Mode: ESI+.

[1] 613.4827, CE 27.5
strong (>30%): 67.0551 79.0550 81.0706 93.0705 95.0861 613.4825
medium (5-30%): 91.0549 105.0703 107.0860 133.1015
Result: Likely formula C39H64O5 ([M+H]+, ion C39H65O5+). Class: Glycerolipids. Estimated probability 0.98.
Peak assignments: 67.0551 = C5H7+ | 79.0550 = C6H7+ | 81.0706 = C6H9+ | 91.0549 = C7H7+ | 93.0705 = C7H9+ | 95.0861 = C7H11+ | 105.0703 = C8H9+ | 107.0860 = C8H11+ | 133.1015 = C10H13+ | 613.4825 = C39H65O5+ precursor

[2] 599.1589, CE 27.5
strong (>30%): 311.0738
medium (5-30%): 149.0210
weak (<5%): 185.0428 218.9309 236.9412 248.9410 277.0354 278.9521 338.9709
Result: The ion is C24H32NaO16+. Estimated probability 0.98.
Peak assignments: 149.0210 = C6H6NaO3+ | 311.0738 = C12H16NaO8+

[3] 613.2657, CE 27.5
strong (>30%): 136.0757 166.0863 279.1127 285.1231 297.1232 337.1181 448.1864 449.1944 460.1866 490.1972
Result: Likely formula C34H36N4O7 ([M+H]+, ion C34H37N4O7+). Class: Tetrapyrroles and derivatives. Estimated probability 0.94.
Peak assignments: 136.0757 = C8H10NO+ | 166.0863 = C9H12NO2+ | 279.1127 = C17H15N2O2+ | 285.1231 = C16H17N2O3+ | 297.1232 = C17H17N2O3+ | 337.1181 = C19H17N2O4+ | 448.1864 = C25H26N3O5+ | 449.1944 = C25H27N3O5+• | 460.1866 = C26H26N3O5+ | 490.1972 = C27H28N3O6+

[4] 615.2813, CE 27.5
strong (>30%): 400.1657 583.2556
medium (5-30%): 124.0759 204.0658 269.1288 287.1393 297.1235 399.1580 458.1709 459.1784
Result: Likely formula C34H38N4O7 ([M+H]+, ion C34H39N4O7+). Class: Tetrapyrroles and derivatives. Estimated probability 0.99.
Peak assignments: 124.0759 = C7H10NO+ | 204.0658 = C11H10NO3+ | 269.1288 = C16H17N2O2+ | 287.1393 = C16H19N2O3+ | 297.1235 = C17H17N2O3+ | 399.1580 = C24H21N3O3+• | 400.1657 = C24H22N3O3+ | 458.1709 = C26H24N3O5+ | 459.1784 = C26H25N3O5+• | 583.2556 = C33H35N4O6+ loss of CH4O

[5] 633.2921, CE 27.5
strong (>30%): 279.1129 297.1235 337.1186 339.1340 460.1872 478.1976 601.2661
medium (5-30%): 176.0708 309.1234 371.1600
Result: Likely formula C34H40N4O8 ([M+H]+, ion C34H41N4O8+). Class: Tetrapyrroles and derivatives. Estimated probability 0.95.
Peak assignments: 176.0708 = C10H10NO2+ | 279.1129 = C17H15N2O2+ | 297.1235 = C17H17N2O3+ | 309.1234 = C18H17N2O3+ | 337.1186 = C19H17N2O4+ | 339.1340 = C19H19N2O4+ | 371.1600 = C20H23N2O5+ | 460.1872 = C26H26N3O5+ | 478.1976 = C26H28N3O6+ | 601.2661 = C33H37N4O7+ loss of CH4O
Possible structures for C34H40N4O8 [M+H]+ (probability): C=CC1=C(C)C(Cc2[nH]c(C3c4[nH]c(CC5NC(=O)C(C)=C5CCO)c(C)c4C(=O)C3C(=O)OC)c(CCC(=O)O)c2C)NC1=O 45% | COC(=O)C1C(=O)c2c([nH]c(Cc3[nH]c(C=O)c(C)c3CCO)c2C)C1c1[nH]c(CC2NC(=O)C(C)=C2C)c(C)c1CCC(=O)O (in silico) 3% | something else 52%

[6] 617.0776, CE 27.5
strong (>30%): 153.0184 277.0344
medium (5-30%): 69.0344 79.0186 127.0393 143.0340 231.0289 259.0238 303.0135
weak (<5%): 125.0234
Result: The ion is C27H21O17+. Class: Tannins. Estimated probability 0.99.
Peak assignments: 69.0344 = C4H5O+ | 79.0186 = C5H3O+ | 125.0234 = C6H5O3+ | 127.0393 = C6H7O3+ | 143.0340 = C6H7O4+ | 153.0184 = C7H5O4+ | 231.0289 = C12H7O5+ | 259.0238 = C13H7O6+ | 277.0344 = C13H9O7+

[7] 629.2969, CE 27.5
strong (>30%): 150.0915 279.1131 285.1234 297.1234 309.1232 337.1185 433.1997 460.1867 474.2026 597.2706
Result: Likely formula C35H40N4O7 ([M+H]+, ion C35H41N4O7+). Estimated probability 0.99.
Peak assignments: 150.0915 = C9H12NO+ | 279.1131 = C17H15N2O2+ | 285.1234 = C16H17N2O3+ | 297.1234 = C17H17N2O3+ | 309.1232 = C18H17N2O3+ | 337.1185 = C19H17N2O4+ | 433.1997 = C25H27N3O4+• | 460.1867 = C26H26N3O5+ | 474.2026 = C27H28N3O5+ | 597.2706 = C34H37N4O6+ loss of CH4O
Possible structures for C35H40N4O7 [M+H]+ (probability): C=CC1=C(C)C(Cc2[nH]c(C3c4[nH]c(Cc5[nH]c(C=O)c(C)c5CC)c(C)c4C(=O)C3C(=O)OC)c(CCC(=O)O)c2C)NC1=O (in silico) 17% | something else 83%

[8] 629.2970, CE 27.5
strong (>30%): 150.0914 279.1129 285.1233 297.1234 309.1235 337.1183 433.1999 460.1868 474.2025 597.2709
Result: Likely formula C35H40N4O7 ([M+H]+, ion C35H41N4O7+). Class: Tetrapyrroles and derivatives. Estimated probability 0.99.
Peak assignments: 150.0914 = C9H12NO+ | 279.1129 = C17H15N2O2+ | 285.1233 = C16H17N2O3+ | 297.1234 = C17H17N2O3+ | 309.1235 = C18H17N2O3+ | 337.1183 = C19H17N2O4+ | 433.1999 = C25H27N3O4+• | 460.1868 = C26H26N3O5+ | 474.2025 = C27H28N3O5+ | 597.2709 = C34H37N4O6+ loss of CH4O
Possible structures for C35H40N4O7 [M+H]+ (probability): C=CC1=C(C)C(Cc2[nH]c(C3c4[nH]c(Cc5[nH]c(C=O)c(C)c5CC)c(C)c4C(=O)C3C(=O)OC)c(CCC(=O)O)c2C)NC1=O (in silico) 17% | something else 83%

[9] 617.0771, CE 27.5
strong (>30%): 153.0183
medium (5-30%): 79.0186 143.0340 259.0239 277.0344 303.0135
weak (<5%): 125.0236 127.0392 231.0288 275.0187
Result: The ion is C27H21O17+. Estimated probability 0.99.
Peak assignments: 79.0186 = C5H3O+ | 127.0392 = C6H7O3+ | 143.0340 = C6H7O4+ | 153.0183 = C7H5O4+ | 231.0288 = C12H7O5+ | 259.0239 = C13H7O6+ | 277.0344 = C13H9O7+

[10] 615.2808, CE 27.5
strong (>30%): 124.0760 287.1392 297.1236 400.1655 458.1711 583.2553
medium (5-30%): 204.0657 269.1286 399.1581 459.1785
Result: Likely formula C34H38N4O7 ([M+H]+, ion C34H39N4O7+). Class: Tetrapyrroles and derivatives. Estimated probability 0.99.
Peak assignments: 124.0760 = C7H10NO+ | 204.0657 = C11H10NO3+ | 269.1286 = C16H17N2O2+ | 287.1392 = C16H19N2O3+ | 297.1236 = C17H17N2O3+ | 399.1581 = C24H21N3O3+• | 400.1655 = C24H22N3O3+ | 458.1711 = C26H24N3O5+ | 459.1785 = C26H25N3O5+• | 583.2553 = C33H35N4O6+ loss of CH4O

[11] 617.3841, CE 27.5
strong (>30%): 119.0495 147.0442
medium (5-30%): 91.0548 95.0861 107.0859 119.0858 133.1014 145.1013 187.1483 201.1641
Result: Likely formula C39H52O6 ([M+H]+, ion C39H53O6+). Class: Prenol lipids. Estimated probability 0.96.
Peak assignments: 91.0548 = C7H7+ | 95.0861 = C7H11+ | 107.0859 = C8H11+ | 119.0495 = C8H7O+ | 119.0858 = C9H11+ | 133.1014 = C10H13+ | 145.1013 = C11H13+ | 147.0442 = C9H7O2+ | 187.1483 = C14H19+ | 201.1641 = C15H21+
Possible structures for C39H52O6 [M+H]+ (probability): CC1(C(=O)O)CCC2(C)CCC3(C)C(=CC(=O)C4C5(C)CCC(OC(=O)C=Cc6ccc(O)cc6)C(C)(C)C5CCC43C)C2C1 (in silico) 11% | something else 89%

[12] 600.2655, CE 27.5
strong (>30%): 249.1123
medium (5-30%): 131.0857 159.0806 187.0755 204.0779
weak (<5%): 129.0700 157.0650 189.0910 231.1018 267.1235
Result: Likely formula C28H38O13 ([M+NH4]+, ion C28H42NO13+). Class: Lignan glycosides. Estimated probability 1.00.
Peak assignments: 129.0700 = C10H9+ | 131.0857 = C10H11+ | 159.0806 = C11H11O+ | 187.0755 = C12H11O2+ | 189.0910 = C12H13O2+ | 249.1123 = C14H17O4+
Possible structures for C28H38O13 [M+NH4]+ (probability): Lyoniresinol 9'-glucoside, COc1cc(C2c3c(cc(OC)c(O)c3OC)CC(CO)C2COC2OC(CO)C(O)C(O)C2O)cc(OC)c1O 26% | Lyoniresinol 9-glucoside, COc1cc(C2c3c(cc(OC)c(O)c3OC)CC(COC3OC(CO)C(O)C(O)C3O)C2CO)cc(OC)c1O 7% | something else 67%

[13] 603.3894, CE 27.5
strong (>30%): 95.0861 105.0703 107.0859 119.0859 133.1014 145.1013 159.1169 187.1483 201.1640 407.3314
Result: The ion is C35H55O8+. Estimated probability 0.99.
Peak assignments: 95.0861 = C7H11+ | 105.0703 = C8H9+ | 107.0859 = C8H11+ | 119.0859 = C9H11+ | 133.1014 = C10H13+ | 145.1013 = C11H13+ | 159.1169 = C12H15+ | 187.1483 = C14H19+ | 201.1640 = C15H21+ | 407.3314 = C29H43O+

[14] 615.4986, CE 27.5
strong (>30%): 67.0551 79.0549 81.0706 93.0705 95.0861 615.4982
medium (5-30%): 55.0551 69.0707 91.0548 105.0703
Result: Likely formula C39H66O5 ([M+H]+, ion C39H67O5+). Estimated probability 0.95.
Peak assignments: 55.0551 = C4H7+ | 67.0551 = C5H7+ | 69.0707 = C5H9+ | 79.0549 = C6H7+ | 81.0706 = C6H9+ | 91.0548 = C7H7+ | 93.0705 = C7H9+ | 95.0861 = C7H11+ | 105.0703 = C8H9+ | 615.4982 = C39H67O5+ precursor

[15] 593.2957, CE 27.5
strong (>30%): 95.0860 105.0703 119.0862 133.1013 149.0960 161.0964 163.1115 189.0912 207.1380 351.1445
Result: The ion is C31H45O11+. Estimated probability 0.96.
Peak assignments: 95.0860 = C7H11+ | 105.0703 = C8H9+ | 119.0862 = C9H11+ | 133.1013 = C10H13+ | 149.0960 = C10H13O+ | 161.0964 = C11H13O+ | 163.1115 = C11H15O+ | 189.0912 = C12H13O2+ | 207.1380 = C13H19O2+ | 351.1445 = C18H23O7+

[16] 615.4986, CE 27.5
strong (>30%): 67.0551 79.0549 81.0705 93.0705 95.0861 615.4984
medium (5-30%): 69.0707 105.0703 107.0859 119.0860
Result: Likely formula C39H66O5 ([M+H]+, ion C39H67O5+). Class: Glycerolipids. Estimated probability 0.96.
Peak assignments: 67.0551 = C5H7+ | 69.0707 = C5H9+ | 79.0549 = C6H7+ | 81.0705 = C6H9+ | 93.0705 = C7H9+ | 95.0861 = C7H11+ | 105.0703 = C8H9+ | 107.0859 = C8H11+ | 119.0860 = C9H11+ | 615.4984 = C39H67O5+ precursor

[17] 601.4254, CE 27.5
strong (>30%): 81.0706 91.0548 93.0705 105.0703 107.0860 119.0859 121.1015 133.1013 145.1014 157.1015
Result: The ion is C40H57O4+. Class: Prenol lipids. Estimated probability 1.00.
Peak assignments: 81.0706 = C6H9+ | 91.0548 = C7H7+ | 93.0705 = C7H9+ | 105.0703 = C8H9+ | 107.0860 = C8H11+ | 119.0859 = C9H11+ | 121.1015 = C9H13+ | 133.1013 = C10H13+ | 145.1014 = C11H13+ | 157.1015 = C12H13+

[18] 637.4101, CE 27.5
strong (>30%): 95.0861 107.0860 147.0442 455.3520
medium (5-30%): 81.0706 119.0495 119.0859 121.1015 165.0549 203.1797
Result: Likely formula C39H56O7 ([M+H]+, ion C39H57O7+). Estimated probability 0.97.
Peak assignments: 81.0706 = C6H9+ | 95.0861 = C7H11+ | 107.0860 = C8H11+ | 119.0495 = C8H7O+ | 119.0859 = C9H11+ | 121.1015 = C9H13+ | 147.0442 = C9H7O2+ | 165.0549 = C9H9O3+ | 203.1797 = C15H23+ | 455.3520 = C30H47O3+

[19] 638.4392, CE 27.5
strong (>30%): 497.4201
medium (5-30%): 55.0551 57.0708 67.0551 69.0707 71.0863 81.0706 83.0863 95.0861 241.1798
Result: The ion is C32H65NO9P+. Class: Glycerophospholipids. Estimated probability 0.99.
Peak assignments: 55.0551 = C4H7+ | 57.0708 = C4H9+ | 67.0551 = C5H7+ | 69.0707 = C5H9+ | 71.0863 = C5H11+ | 81.0706 = C6H9+ | 83.0863 = C6H11+ | 95.0861 = C7H11+ | 241.1798 = C14H25O3+ | 497.4201 = C30H57O5+

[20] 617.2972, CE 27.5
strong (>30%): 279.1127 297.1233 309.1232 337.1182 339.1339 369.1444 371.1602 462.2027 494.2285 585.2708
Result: Likely formula C34H40N4O7 ([M+H]+, ion C34H41N4O7+). Class: Tetrapyrroles and derivatives. Estimated probability 0.98.
Peak assignments: 279.1127 = C17H15N2O2+ | 297.1233 = C17H17N2O3+ | 309.1232 = C18H17N2O3+ | 337.1182 = C19H17N2O4+ | 339.1339 = C19H19N2O4+ | 369.1444 = C20H21N2O5+ | 371.1602 = C20H23N2O5+ | 462.2027 = C26H28N3O5+ | 494.2285 = C27H32N3O6+ | 585.2708 = C33H37N4O6+ loss of CH4O
Possible structures for C34H40N4O7 [M+H]+ (probability): C=CC1=C(C)C(Cc2[nH]c(C3c4[nH]c(CC5NC(=O)C(C)=C5CC)c(C)c4C(=O)C3C(=O)OC)c(CCC(=O)O)c2C)NC1=O (in silico) 18% | something else 82%

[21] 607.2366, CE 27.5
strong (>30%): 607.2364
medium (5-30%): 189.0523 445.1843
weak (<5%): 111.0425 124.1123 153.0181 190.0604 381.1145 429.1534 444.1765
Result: Likely formula C28H40O13 ([M+Na]+, ion C28H40NaO13+). Estimated probability 0.95.
Peak assignments: 111.0425 = C4H8NaO2+ | 153.0181 = C7H5O4+ | 189.0523 = C9H10NaO3+ | 190.0604 = C9H11NaO3+• | 429.1534 = C21H26NaO8+ | 444.1765 = C22H29NaO8+• | 445.1843 = C22H30NaO8+ | 607.2364 = C28H40NaO13+ precursor
Possible structures for C28H40O13 [M+Na]+ (probability): COc1cc(CC(CO)C(CO)Cc2cc(OC)c(OC3OC(CO)C(O)C(O)C3O)c(OC)c2)cc(OC)c1O 45% | COCC(Cc1cc(OC)c(O)c(OC)c1)C(COC1OC(CO)C(O)C(O)C1O)Cc1cc(O)c(O)c(OC)c1 4% | COc1cc(CC(CO)C(COC2OC(CO)C(O)C(O)C2O)Cc2cc(OC)c(O)c(OC)c2)cc(OC)c1O 3% | something else 48%

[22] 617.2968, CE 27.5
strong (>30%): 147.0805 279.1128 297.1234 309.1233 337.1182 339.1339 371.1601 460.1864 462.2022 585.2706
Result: Likely formula C34H40N4O7 ([M+H]+, ion C34H41N4O7+). Class: Tetrapyrroles and derivatives. Estimated probability 0.97.
Peak assignments: 147.0805 = C10H11O+ | 279.1128 = C17H15N2O2+ | 297.1234 = C17H17N2O3+ | 309.1233 = C18H17N2O3+ | 337.1182 = C19H17N2O4+ | 339.1339 = C19H19N2O4+ | 371.1601 = C20H23N2O5+ | 460.1864 = C26H26N3O5+ | 462.2022 = C26H28N3O5+ | 585.2706 = C33H37N4O6+ loss of CH4O
Possible structures for C34H40N4O7 [M+H]+ (probability): C=CC1=C(C)C(Cc2[nH]c(C3c4[nH]c(CC5NC(=O)C(C)=C5CC)c(C)c4C(=O)C3C(=O)OC)c(CCC(=O)O)c2C)NC1=O (in silico) 18% | something else 82%

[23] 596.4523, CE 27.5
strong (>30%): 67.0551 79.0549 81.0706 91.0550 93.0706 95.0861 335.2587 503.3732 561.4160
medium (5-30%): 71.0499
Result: Likely formula C34H58O7 ([M+NH4]+, ion C34H62NO7+). Estimated probability 0.91.
Peak assignments: 67.0551 = C5H7+ | 71.0499 = C4H7O+ | 79.0549 = C6H7+ | 81.0706 = C6H9+ | 91.0550 = C7H7+ | 93.0706 = C7H9+ | 95.0861 = C7H11+ | 335.2587 = C21H35O3+ | 503.3732 = C31H51O5+ loss of C3H11NO2 | 561.4160 = C34H57O6+ loss of H2O + NH3

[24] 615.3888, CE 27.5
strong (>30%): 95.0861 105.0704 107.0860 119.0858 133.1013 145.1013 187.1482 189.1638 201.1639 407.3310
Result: The ion is C36H55O8+. Estimated probability 0.98.
Peak assignments: 95.0861 = C7H11+ | 105.0704 = C8H9+ | 107.0860 = C8H11+ | 119.0858 = C9H11+ | 133.1013 = C10H13+ | 145.1013 = C11H13+ | 187.1482 = C14H19+ | 189.1638 = C14H21+ | 201.1639 = C15H21+ | 407.3310 = C29H43O+

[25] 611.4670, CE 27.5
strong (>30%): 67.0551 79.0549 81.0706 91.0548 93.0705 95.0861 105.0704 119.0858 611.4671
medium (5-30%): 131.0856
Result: The ion is C39H63O5+. Estimated probability 0.99.
Peak assignments: 67.0551 = C5H7+ | 79.0549 = C6H7+ | 81.0706 = C6H9+ | 91.0548 = C7H7+ | 93.0705 = C7H9+ | 95.0861 = C7H11+ | 105.0704 = C8H9+ | 119.0858 = C9H11+ | 131.0856 = C10H11+ | 611.4671 = C39H63O5+ precursor

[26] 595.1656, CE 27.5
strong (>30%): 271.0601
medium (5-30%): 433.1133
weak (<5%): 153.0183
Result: The ion is C27H31O15+. Class: Flavonoids. Estimated probability 1.00.
Peak assignments: 271.0601 = C15H11O5+ | 433.1133 = C21H21O10+

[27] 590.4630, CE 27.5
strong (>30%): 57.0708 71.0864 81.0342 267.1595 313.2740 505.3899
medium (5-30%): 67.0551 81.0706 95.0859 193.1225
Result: Likely formula C32H60O8 ([M+NH4]+, ion C32H64NO8+). Estimated probability 0.93.
Peak assignments: 57.0708 = C4H9+ | 67.0551 = C5H7+ | 71.0864 = C5H11+ | 81.0342 = C5H5O+ | 81.0706 = C6H9+ | 95.0859 = C7H11+ | 193.1225 = C12H17O2+ | 267.1595 = C15H23O4+ | 313.2740 = C19H37O3+ | 505.3899 = C31H53O5+ loss of CH11NO3

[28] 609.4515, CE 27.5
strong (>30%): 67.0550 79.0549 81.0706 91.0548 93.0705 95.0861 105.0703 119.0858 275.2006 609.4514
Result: The ion is C39H61O5+. Estimated probability 0.93.
Peak assignments: 67.0550 = C5H7+ | 79.0549 = C6H7+ | 81.0706 = C6H9+ | 91.0548 = C7H7+ | 93.0705 = C7H9+ | 95.0861 = C7H11+ | 105.0703 = C8H9+ | 119.0858 = C9H11+ | 275.2006 = C18H27O2+ | 609.4514 = C39H61O5+ precursor

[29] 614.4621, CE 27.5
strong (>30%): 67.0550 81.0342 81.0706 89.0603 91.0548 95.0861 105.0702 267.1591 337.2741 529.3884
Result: Likely formula C34H60O8 ([M+NH4]+, ion C34H64NO8+). Estimated probability 0.97.
Peak assignments: 67.0550 = C5H7+ | 81.0342 = C5H5O+ | 81.0706 = C6H9+ | 91.0548 = C7H7+ | 95.0861 = C7H11+ | 105.0702 = C8H9+ | 267.1591 = C15H23O4+ | 337.2741 = C21H37O3+ | 529.3884 = C33H53O5+ loss of CH11NO3

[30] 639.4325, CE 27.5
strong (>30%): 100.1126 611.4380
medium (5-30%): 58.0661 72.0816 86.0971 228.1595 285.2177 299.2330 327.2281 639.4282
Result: Likely formula C33H58N4O8 ([M+H]+, ion C33H59N4O8+). Estimated probability 0.99.
Peak assignments: 58.0661 = C3H8N+ | 72.0816 = C4H10N+ | 86.0971 = C5H12N+ | 100.1126 = C6H14N+ | 228.1595 = C12H22NO3+ | 285.2177 = C15H29N2O3+ | 299.2330 = C16H31N2O3+ | 327.2281 = C17H31N2O4+ | 611.4380 = C32H59N4O7+ loss of CO | 639.4282 = C33H59N4O8+ precursor
Possible structures for C33H58N4O8 [M+H]+ (probability): Sporidesmolide-I, CC(C)CC1N=C(O)C(C(C)C)N=C(O)C(C(C)C)OC(=O)C(CC(C)C)N(C)C(=O)C(C(C)C)N=C(O)C(C(C)C)OC1=O 30% | CC(C)CC1NC(=O)C(C(C)C)NC(=O)CC(C)COC(=O)C(CC(C)C)N(C)C(=O)C(C(C)C)NC(=O)C(C(C)C)OC1=O 15% | something else 55%

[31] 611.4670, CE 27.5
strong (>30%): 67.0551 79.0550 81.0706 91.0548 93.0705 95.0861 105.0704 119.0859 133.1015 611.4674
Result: The ion is C39H63O5+. Estimated probability 0.99.
Peak assignments: 67.0551 = C5H7+ | 79.0550 = C6H7+ | 81.0706 = C6H9+ | 91.0548 = C7H7+ | 93.0705 = C7H9+ | 95.0861 = C7H11+ | 105.0704 = C8H9+ | 119.0859 = C9H11+ | 133.1015 = C10H13+ | 611.4674 = C39H63O5+ precursor

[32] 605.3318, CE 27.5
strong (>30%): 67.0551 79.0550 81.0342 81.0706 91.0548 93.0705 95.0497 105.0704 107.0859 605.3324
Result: The ion is C33H49O10+. Estimated probability 0.96.
Peak assignments: 67.0551 = C5H7+ | 79.0550 = C6H7+ | 81.0342 = C5H5O+ | 81.0706 = C6H9+ | 91.0548 = C7H7+ | 93.0705 = C7H9+ | 95.0497 = C6H7O+ | 105.0704 = C8H9+ | 107.0859 = C8H11+ | 605.3324 = C33H49O10+ precursor

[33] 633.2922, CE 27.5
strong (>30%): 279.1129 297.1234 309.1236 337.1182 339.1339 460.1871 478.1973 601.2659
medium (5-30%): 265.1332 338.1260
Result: Likely formula C34H40N4O8 ([M+H]+, ion C34H41N4O8+). Class: Tetrapyrroles and derivatives. Estimated probability 0.95.
Peak assignments: 265.1332 = C17H17N2O+ | 279.1129 = C17H15N2O2+ | 297.1234 = C17H17N2O3+ | 309.1236 = C18H17N2O3+ | 337.1182 = C19H17N2O4+ | 338.1260 = C19H18N2O4+• | 339.1339 = C19H19N2O4+ | 460.1871 = C26H26N3O5+ | 478.1973 = C26H28N3O6+ | 601.2659 = C33H37N4O7+ loss of CH4O
Possible structures for C34H40N4O8 [M+H]+ (probability): C=CC1=C(C)C(Cc2[nH]c(C3c4[nH]c(CC5NC(=O)C(C)=C5CCO)c(C)c4C(=O)C3C(=O)OC)c(CCC(=O)O)c2C)NC1=O 45% | COC(=O)C1C(=O)c2c([nH]c(Cc3[nH]c(C=O)c(C)c3CCO)c2C)C1c1[nH]c(CC2NC(=O)C(C)=C2C)c(C)c1CCC(=O)O (in silico) 3% | something else 52%

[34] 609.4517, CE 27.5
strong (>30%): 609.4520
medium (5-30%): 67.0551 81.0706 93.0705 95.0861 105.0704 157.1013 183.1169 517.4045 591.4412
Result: The ion is C39H61O5+. Estimated probability 0.95.
Peak assignments: 67.0551 = C5H7+ | 81.0706 = C6H9+ | 93.0705 = C7H9+ | 95.0861 = C7H11+ | 105.0704 = C8H9+ | 157.1013 = C12H13+ | 183.1169 = C14H15+ | 517.4045 = C36H53O2+ loss of C3H8O3 | 591.4412 = C39H59O4+ loss of H2O | 609.4520 = C39H61O5+ precursor

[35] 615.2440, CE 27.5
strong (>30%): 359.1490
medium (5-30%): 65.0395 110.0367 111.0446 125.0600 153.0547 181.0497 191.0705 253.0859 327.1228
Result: Likely formula C32H38O12 ([M+H]+, ion C32H39O12+). Estimated probability 0.92.
Peak assignments: 65.0395 = C5H5+ | 111.0446 = C6H7O2+ | 125.0600 = C7H9O2+ | 153.0547 = C8H9O3+ | 181.0497 = C9H9O4+ | 191.0705 = C11H11O3+ | 253.0859 = C16H13O3+ | 327.1228 = C19H19O5+ | 359.1490 = C20H23O6+
Possible structures for C32H38O12 [M+H]+ (probability): COc1cc(C(=O)C(CO)Oc2c(OC)cc(C3Oc4c(OC)cc(CCCO)cc4C3CO)cc2OC)cc(OC)c1O (in silico) 21% | something else 79%

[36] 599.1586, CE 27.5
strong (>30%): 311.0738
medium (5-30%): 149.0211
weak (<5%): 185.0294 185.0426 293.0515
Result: The ion is C24H32NaO16+. Estimated probability 0.98.
Peak assignments: 149.0211 = C6H6NaO3+ | 185.0294 = C4H9O8+ | 185.0426 = C6H10NaO5+ | 311.0738 = C12H16NaO8+

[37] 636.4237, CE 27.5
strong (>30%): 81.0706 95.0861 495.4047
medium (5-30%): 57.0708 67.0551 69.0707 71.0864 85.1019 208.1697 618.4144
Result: The ion is C32H63NO9P+. Class: Glycerophospholipids. Estimated probability 0.98.
Peak assignments: 57.0708 = C4H9+ | 67.0551 = C5H7+ | 69.0707 = C5H9+ | 71.0864 = C5H11+ | 81.0706 = C6H9+ | 85.1019 = C6H13+ | 95.0861 = C7H11+ | 208.1697 = C13H22NO+ | 495.4047 = C30H55O5+ | 618.4144 = C32H61NO8P+ loss of H2O

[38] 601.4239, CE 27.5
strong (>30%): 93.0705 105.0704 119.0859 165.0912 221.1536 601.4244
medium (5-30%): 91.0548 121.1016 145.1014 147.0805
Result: The ion is C40H57O4+. Class: Prenol lipids. Estimated probability 1.00.
Peak assignments: 91.0548 = C7H7+ | 93.0705 = C7H9+ | 105.0704 = C8H9+ | 119.0859 = C9H11+ | 121.1016 = C9H13+ | 145.1014 = C11H13+ | 147.0805 = C10H11O+ | 165.0912 = C10H13O2+ | 221.1536 = C14H21O2+ | 601.4244 = C40H57O4+ precursor

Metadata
Species named by the depositors: Punica granatum
Acquired on: Q Exactive
Data set: Reference metabolome of Punica granatum, several tissues, redundant spectra removed
